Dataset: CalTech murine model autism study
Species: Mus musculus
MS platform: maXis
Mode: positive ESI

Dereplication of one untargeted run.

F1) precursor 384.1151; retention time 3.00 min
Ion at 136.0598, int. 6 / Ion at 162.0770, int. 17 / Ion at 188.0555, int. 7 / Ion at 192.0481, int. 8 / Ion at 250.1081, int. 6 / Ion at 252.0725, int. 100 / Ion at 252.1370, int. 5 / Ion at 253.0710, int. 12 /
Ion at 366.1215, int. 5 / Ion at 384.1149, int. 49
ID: Level 3: C14H17N5O8 | [M+H]+ | S-N6-succinyladenosine or isomer | O=C(O)CC(Nc1ncnc2c1ncn2C1OC(CO)C(O)C1O)C(=O)O.
Peak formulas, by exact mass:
384.1149: C14H18N5O8+ precursor
253.0710: C13H9N4O2+
252.0725: C11H12N2O5+•
188.0555: C8H6N5O+
162.0770: C7H8N5+
136.0598: C4H10NO4+

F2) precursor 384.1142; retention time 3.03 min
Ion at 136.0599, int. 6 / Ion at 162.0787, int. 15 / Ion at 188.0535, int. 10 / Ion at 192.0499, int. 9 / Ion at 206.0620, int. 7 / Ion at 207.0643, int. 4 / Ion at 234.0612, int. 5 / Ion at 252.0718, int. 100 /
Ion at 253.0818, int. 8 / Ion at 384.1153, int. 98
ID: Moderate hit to S-N6-succinyladenosine, O=C(O)CC(Nc1ncnc2c1ncn2C1OC(CO)C(O)C1O)C(=O)O; C14H17N5O8 as [M+H]+. The formula is firmer than the structure. Class: Nucleosides, nucleotides, and analogues > Purine nucleosides.
Peak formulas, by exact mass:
384.1153: C14H18N5O8+ precursor
252.0718: C9H10N5O4+
234.0612: C9H8N5O3+
188.0535: C7H10NO5+
162.0787: C9H10N2O+•
136.0599: C4H10NO4+

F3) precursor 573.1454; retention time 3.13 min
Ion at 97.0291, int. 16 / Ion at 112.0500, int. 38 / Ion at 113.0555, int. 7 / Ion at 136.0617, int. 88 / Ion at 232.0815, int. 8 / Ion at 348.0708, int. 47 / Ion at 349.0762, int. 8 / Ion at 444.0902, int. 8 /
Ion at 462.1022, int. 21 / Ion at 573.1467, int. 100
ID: C19H25N8O11P, [M+H]+: Nc1ccn(C2OC(CO)C(OP(=O)(O)OCC3OC(n4cnc5c(N)ncnc54)C(O)C3O)C2O)c(=O)n1 or an isomer (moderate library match). (Nucleosides, nucleotides, and analogues / Purine nucleotides).
Peak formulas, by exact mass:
573.1467: C19H26N8O11P+ precursor
348.0708: C17H10N5O4+
232.0815: C10H10N5O2+
112.0500: C4H6N3O+

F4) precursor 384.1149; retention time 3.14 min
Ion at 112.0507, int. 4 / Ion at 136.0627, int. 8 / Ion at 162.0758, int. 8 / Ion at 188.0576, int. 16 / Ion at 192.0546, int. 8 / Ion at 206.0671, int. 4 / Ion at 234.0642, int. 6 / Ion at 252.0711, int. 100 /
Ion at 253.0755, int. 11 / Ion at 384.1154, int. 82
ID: [M+H]+ of C14H17N5O8. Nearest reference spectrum S-N6-succinyladenosine, O=C(O)CC(Nc1ncnc2c1ncn2C1OC(CO)C(O)C1O)C(=O)O; the fit is partial, so an isomer is as likely.
Peak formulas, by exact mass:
384.1154: C14H18N5O8+ precursor
252.0711: C9H10N5O4+
188.0576: C10H8N2O2+•

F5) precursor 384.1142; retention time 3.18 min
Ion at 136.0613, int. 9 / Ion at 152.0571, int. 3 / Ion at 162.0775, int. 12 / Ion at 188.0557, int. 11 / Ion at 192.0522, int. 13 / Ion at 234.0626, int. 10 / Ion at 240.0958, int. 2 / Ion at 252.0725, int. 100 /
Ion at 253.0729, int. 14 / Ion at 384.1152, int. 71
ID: [M+H]+ of S-N6-succinyladenosine (C14H17N5O8); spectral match. C1(CO)OC(n2cnc3c(NC(CC(=O)O)C(=O)O)ncnc32)C(O)C1O. Class: Nucleosides, nucleotides, and analogues > Purine nucleosides.
Peak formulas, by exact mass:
384.1152: C14H18N5O8+ precursor
252.0725: C11H12N2O5+•
192.0522: C9H8N2O3+•
188.0557: C8H6N5O+
162.0775: C9H10N2O+•
136.0613: C5H6N5+ protonated adenine

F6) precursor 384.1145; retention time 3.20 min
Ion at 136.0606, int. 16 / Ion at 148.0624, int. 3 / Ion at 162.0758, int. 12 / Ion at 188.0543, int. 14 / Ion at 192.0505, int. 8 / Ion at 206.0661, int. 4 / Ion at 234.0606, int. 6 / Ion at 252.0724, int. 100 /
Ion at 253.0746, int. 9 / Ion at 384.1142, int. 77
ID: Putatively S-N6-succinyladenosine (C14H17N5O8, [M+H]+): n1cnc(NC(CC(=O)O)C(=O)O)c2ncn(C3OC(CO)C(O)C3O)c12.
Peak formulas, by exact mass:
384.1142: C14H18N5O8+ precursor
252.0724: C11H12N2O5+•
234.0606: C9H8N5O3+
206.0661: C8H8N5O2+
192.0505: C7H6N5O2+
188.0543: C7H10NO5+

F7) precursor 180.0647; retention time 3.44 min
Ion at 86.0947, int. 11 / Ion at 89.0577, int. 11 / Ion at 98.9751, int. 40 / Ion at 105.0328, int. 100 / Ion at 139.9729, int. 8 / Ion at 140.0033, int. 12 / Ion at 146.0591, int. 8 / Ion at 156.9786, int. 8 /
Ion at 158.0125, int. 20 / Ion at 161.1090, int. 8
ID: Ion formula C9H10NO3+; adduct and structure open. Confidence 0.91.
Peak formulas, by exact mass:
105.0328: C7H5O+ loss of C2H5NO2

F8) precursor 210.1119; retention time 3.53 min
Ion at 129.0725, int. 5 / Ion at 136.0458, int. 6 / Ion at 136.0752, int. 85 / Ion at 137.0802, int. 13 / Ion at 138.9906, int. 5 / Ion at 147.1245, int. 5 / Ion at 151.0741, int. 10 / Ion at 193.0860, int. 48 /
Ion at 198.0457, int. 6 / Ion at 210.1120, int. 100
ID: Likely formula C11H15NO3 ([M+H]+, ion C11H16NO3+). Likely class: Carboxylic acids and derivatives. Confidence 0.95.
Peak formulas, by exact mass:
210.1120: C11H16NO3+ precursor
151.0741: C9H11O2+ loss of C2H5NO
136.0752: C8H10NO+ loss of C3H6O2
Possible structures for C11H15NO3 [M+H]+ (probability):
Tyrosine ethyl ester, CCOC(=O)C(N)Cc1ccc(O)cc1 0.26
none of these 0.74

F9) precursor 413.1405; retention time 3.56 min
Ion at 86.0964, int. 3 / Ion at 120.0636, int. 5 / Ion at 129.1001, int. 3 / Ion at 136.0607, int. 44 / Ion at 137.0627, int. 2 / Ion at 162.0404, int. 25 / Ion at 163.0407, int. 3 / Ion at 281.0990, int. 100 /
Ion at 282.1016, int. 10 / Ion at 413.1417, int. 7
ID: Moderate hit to N6-Threonylcarbamoyladenosine, CC(O)C(NC(=O)Nc1ncnc2c1ncn2C1OC(CO)C(O)C1O)C(=O)O; C15H20N6O8 as [M+H]+. The formula is firmer than the structure.
Peak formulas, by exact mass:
413.1417: C15H21N6O8+ precursor
281.0990: C12H15N3O5+•
162.0404: C6H4N5O+
136.0607: C5H6N5+

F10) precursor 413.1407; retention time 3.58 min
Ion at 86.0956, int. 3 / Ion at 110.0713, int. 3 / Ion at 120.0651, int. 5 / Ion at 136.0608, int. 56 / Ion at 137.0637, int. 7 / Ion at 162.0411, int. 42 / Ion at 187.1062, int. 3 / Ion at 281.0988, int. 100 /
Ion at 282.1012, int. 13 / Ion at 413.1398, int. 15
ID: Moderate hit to N6-Threonylcarbamoyladenosine, CC(O)C(NC(=O)Nc1ncnc2c1ncn2C1OC(CO)C(O)C1O)C(=O)O; C15H20N6O8 as [M+H]+. The formula is firmer than the structure. Compound class: Nucleosides, nucleotides, and analogues > Purine nucleosides.
Peak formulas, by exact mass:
413.1398: C15H21N6O8+ precursor
281.0988: C12H15N3O5+•
162.0411: C8H6N2O2+•
136.0608: C5H6N5+
120.0651: C4H10NO3+

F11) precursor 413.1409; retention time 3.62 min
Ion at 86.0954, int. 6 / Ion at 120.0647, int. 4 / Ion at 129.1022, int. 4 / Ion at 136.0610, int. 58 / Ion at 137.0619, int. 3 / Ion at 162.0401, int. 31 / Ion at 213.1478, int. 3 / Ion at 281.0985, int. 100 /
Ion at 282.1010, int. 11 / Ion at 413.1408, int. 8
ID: C15H20N6O8, [M+H]+: N6-Threonylcarbamoyladenosine or an isomer (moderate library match). CC(O)C(NC(=O)Nc1ncnc2c1ncn2C1OC(CO)C(O)C1O)C(=O)O.
Peak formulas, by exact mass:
413.1408: C15H21N6O8+ precursor
281.0985: C10H13N6O4+
162.0401: C6H4N5O+
136.0610: C5H6N5+
120.0647: C4H10NO3+

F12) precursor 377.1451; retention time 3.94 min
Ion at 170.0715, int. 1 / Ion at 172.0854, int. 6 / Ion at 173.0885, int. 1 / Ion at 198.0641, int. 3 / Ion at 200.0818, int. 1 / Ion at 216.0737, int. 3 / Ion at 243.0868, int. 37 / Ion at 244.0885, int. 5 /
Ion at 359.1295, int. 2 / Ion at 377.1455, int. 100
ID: [M+H]+ of Riboflavin (C17H20N4O6); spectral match. Cc1cc2nc3c(O)nc(=O)nc-3n(CC(O)C(O)C(O)CO)c2cc1C.
Peak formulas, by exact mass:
377.1455: C17H21N4O6+ precursor
243.0868: C12H11N4O2+
198.0641: C11H8N3O+
172.0854: C10H10N3+

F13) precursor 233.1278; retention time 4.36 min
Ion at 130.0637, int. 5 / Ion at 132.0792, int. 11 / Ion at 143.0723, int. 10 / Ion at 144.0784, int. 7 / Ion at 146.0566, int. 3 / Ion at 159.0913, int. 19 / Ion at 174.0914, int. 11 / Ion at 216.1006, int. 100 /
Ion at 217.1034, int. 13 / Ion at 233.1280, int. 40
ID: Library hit: Tryptophan ethyl ester; C13H16N2O2; [M+H]+; CCOC(=O)C(N)Cc1c[nH]c2ccccc12.
Peak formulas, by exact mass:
233.1280: C13H17N2O2+ precursor
216.1006: C13H14NO2+ loss of NH3
159.0913: C10H11N2+ tryptophan immonium
143.0723: C10H9N+•
132.0792: C9H10N+
130.0637: C9H8N+ indolylmethyl (quinolinium)

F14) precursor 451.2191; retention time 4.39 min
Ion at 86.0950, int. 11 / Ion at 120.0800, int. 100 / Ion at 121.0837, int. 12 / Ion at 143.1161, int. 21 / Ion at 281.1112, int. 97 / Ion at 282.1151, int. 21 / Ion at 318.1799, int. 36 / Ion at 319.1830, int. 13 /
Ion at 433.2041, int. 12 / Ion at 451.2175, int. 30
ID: Likely formula C21H30N4O7 ([M+H]+, ion C21H31N4O7+). Likely class: Polypeptides. Confidence 0.91.
Peak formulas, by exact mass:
451.2175: C21H31N4O7+ precursor
433.2041: C21H29N4O6+ loss of H2O
318.1799: C17H24N3O3+
281.1112: C13H17N2O5+
143.1161: C7H15N2O+
120.0800: C8H10N+
86.0950: C5H12N+

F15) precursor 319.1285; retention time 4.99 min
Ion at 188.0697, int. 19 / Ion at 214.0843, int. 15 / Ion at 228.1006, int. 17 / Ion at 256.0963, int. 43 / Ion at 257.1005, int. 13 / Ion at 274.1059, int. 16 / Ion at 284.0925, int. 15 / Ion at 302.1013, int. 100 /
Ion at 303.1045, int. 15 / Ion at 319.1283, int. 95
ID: Ion formula C16H19N2O5+; adduct and structure open. Confidence 0.98.
Peak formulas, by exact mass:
319.1283: C16H19N2O5+ precursor
302.1013: C16H16NO5+ loss of NH3
274.1059: C15H16NO4+ loss of CH3NO
256.0963: C15H14NO3+ loss of CH5NO2
228.1006: C14H14NO2+ loss of C2H5NO3
214.0843: C13H12NO2+
188.0697: C11H10NO2+

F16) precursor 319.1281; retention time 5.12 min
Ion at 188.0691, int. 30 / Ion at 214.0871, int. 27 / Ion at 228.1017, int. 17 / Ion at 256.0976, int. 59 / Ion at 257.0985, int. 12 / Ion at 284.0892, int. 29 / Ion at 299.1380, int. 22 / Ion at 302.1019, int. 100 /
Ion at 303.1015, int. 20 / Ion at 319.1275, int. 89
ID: Not annotated.

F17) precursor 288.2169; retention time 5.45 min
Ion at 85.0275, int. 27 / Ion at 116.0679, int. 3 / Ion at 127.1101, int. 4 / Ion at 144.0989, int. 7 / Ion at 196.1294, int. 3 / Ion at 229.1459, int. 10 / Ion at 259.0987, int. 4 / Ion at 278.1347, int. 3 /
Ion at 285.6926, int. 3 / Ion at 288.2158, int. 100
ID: Ion formula C15H30NO4+; adduct and structure open. Likely class: Fatty Acyls. Confidence 0.99.
Peak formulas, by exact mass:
288.2158: C15H30NO4+ precursor
127.1101: C8H15O+
85.0275: C4H5O2+

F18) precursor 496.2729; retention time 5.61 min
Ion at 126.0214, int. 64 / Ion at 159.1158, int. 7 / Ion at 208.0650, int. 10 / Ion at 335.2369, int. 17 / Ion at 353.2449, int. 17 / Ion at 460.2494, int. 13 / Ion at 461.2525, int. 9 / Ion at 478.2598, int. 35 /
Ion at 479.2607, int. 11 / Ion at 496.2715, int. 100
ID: Ion formula C26H42NO6S+; adduct and structure open. Likely class: Steroids and steroid derivatives. Confidence 1.00.
Peak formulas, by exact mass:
496.2715: C26H42NO6S+ precursor
478.2598: C26H40NO5S+ loss of H2O
460.2494: C26H38NO4S+ loss of 2 H2O
353.2449: C24H33O2+
159.1158: C12H15+
126.0214: C2H8NO3S+

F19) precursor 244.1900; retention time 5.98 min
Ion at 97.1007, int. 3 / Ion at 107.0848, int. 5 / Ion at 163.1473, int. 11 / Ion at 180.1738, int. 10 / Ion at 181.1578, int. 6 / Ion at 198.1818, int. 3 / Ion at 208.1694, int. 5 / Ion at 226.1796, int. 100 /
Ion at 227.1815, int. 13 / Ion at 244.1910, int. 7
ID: Likely formula C13H25NO3 ([M+H]+, ion C13H26NO3+). Likely class: Fatty Acyls. Confidence 0.95.
Peak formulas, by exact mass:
244.1910: C13H26NO3+ precursor
226.1796: C13H24NO2+ loss of H2O
181.1578: C12H21O+ loss of CH5NO2
180.1738: C12H22N+ loss of CH2O2 + H2O
163.1473: C12H19+ loss of CH7NO3
107.0848: C8H11+
Possible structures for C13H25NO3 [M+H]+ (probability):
13-amino-13-oxotridecanoic acid, NC(=O)CCCCCCCCCCCC(=O)O (in silico) 0.21
none of these 0.79

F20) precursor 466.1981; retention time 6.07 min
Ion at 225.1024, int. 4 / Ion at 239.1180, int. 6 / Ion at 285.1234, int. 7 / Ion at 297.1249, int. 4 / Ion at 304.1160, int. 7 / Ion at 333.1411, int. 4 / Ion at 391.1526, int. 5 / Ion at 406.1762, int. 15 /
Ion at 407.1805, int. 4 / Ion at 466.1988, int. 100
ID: Not annotated.
